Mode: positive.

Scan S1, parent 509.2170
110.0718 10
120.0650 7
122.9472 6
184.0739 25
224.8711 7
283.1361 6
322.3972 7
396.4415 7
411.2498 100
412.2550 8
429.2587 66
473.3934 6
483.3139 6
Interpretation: The ion is C24H38NaO8S+. Likely class: Steroids and steroid derivatives. Another ion of the same compound would help confirm this. RT = 4.2 min.
Annotated peaks: m/z 411.2498 C24H36NaO4+ loss of H2O4S | m/z 283.1361 C15H23O3S+ | m/z 184.0739 C9H12O4+•

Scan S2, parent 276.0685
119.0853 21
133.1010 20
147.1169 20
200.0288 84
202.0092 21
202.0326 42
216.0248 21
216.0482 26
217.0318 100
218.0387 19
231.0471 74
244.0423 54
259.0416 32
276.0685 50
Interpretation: The ion is C14H14NO3S+. RT = 4.2 min.
Annotated peaks: m/z 276.0685 C14H14NO3S+ (precursor) | m/z 259.0416 C14H11O3S+ loss of NH3 | m/z 244.0423 C13H10NO2S+ loss of CH4O | m/z 231.0471 C13H11O2S+ loss of CH3NO | m/z 218.0387 C12H10O2S+• | m/z 217.0318 C12H9O2S+ loss of C2H5NO | m/z 216.0482 C12H10NOS+ loss of C2H4O2 | m/z 216.0248 C12H8O2S+• | m/z 202.0326 C11H8NOS+ loss of C3H6O2 | m/z 202.0092 C11H6O2S+• | m/z 200.0288 C12H8OS+• | m/z 119.0853 C9H11+ loss of C5H3NO3S

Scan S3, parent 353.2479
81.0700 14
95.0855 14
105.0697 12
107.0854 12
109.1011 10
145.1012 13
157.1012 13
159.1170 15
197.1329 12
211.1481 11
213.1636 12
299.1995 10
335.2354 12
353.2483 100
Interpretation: The ion is C24H33O2+. Likely class: Steroids and steroid derivatives. May be an in-source fragment. RT = 4.2 min.
Annotated peaks: m/z 353.2483 C24H33O2+ (precursor) | m/z 335.2354 C24H31O+ loss of H2O | m/z 299.1995 C20H27O2+ loss of C4H6 | m/z 213.1636 C16H21+ loss of C8H12O2 | m/z 211.1481 C16H19+ loss of C8H14O2 | m/z 197.1329 C15H17+ loss of C9H16O2 | m/z 159.1170 C12H15+ loss of C12H18O2 | m/z 157.1012 C12H13+ loss of C12H20O2 | m/z 145.1012 C11H13+ | m/z 109.1011 C8H13+ | m/z 107.0854 C8H11+ | m/z 105.0697 C8H9+ | m/z 95.0855 C7H11+ | m/z 81.0700 C6H9+

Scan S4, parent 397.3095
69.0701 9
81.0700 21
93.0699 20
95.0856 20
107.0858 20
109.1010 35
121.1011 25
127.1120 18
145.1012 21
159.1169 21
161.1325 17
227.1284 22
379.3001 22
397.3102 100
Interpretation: The ion is C27H41O2+. RT = 4.2 min.
Annotated peaks: m/z 397.3102 C27H41O2+ (precursor) | m/z 379.3001 C27H39O+ loss of H2O | m/z 161.1325 C12H17+ | m/z 159.1169 C12H15+ | m/z 145.1012 C11H13+ | m/z 127.1120 C8H15O+ | m/z 121.1011 C9H13+ | m/z 109.1010 C8H13+ | m/z 107.0858 C8H11+ | m/z 95.0856 C7H11+ | m/z 93.0699 C7H9+ | m/z 81.0700 C6H9+ | m/z 69.0701 C5H9+

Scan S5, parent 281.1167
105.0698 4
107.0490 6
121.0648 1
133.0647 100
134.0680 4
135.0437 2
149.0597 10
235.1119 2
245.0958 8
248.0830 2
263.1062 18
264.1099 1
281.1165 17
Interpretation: The ion is C18H17O3+. Likely class: Furanoid lignans. RT = 4.2 min.
Annotated peaks: m/z 281.1165 C18H17O3+ (precursor) | m/z 263.1062 C18H15O2+ loss of H2O | m/z 245.0958 C18H13O+ loss of 2 H2O | m/z 149.0597 C9H9O2+ loss of C9H8O | m/z 133.0647 C9H9O+ loss of C9H8O2 | m/z 107.0490 C7H7O+ loss of C11H10O2
Ranked candidates for C18H18O4 [M+H-H2O]+: Enterolactone, O=C1OCC(Cc2cccc(O)c2)C1Cc1cccc(O)c1: 0.30 | not listed: 0.70

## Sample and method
Source: Mus musculus
MS platform: Q Exactive
Preparation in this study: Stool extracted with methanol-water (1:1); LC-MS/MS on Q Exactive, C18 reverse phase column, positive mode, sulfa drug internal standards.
Run details: time: pre sleep deprivation; sleep: ad libitum; extract: methanol-water (1:1); treatment: BBS (control); latitude and longitude as deposited: 42.06 N, 87.67 W; strain: C57BL/6N; method: C18 reverse phase, positive mode, Q Exactive; material: stool
Project: ONR Primary - Stool
Tags: sleep, GNPS, ONR, Stool, Metabolomics
